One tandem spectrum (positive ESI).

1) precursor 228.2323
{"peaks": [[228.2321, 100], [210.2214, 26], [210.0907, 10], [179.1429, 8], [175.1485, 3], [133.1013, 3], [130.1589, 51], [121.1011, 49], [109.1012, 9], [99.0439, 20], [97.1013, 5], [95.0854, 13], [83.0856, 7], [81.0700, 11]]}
Ion C14H30NO+, likely [M+H]+ of C14H29NO; structure open. Estimated probability 0.84. RT 8.7 min.
Annotated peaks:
  228.2321 C14H30NO+ (precursor)
  210.2214 C14H28N+ (loss of H2O)
  130.1589 C8H20N+ (loss of C6H10O)
  109.1012 C8H13+
  97.1013 C7H13+
  95.0854 C7H11+
  83.0856 C6H11+
  81.0700 C6H9+
Ranked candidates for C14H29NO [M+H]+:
  42% 1-(octylamino)cyclohexan-1-ol, CCCCCCCCNC1(O)CCCCC1
  58% something else

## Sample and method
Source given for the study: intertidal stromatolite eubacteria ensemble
Mass spectrometer: Q Exactive
Method: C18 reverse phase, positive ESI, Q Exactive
Setting: stromatolite barrage pool
Material: pool water (dissolved organic matter)
Site: S10
Title: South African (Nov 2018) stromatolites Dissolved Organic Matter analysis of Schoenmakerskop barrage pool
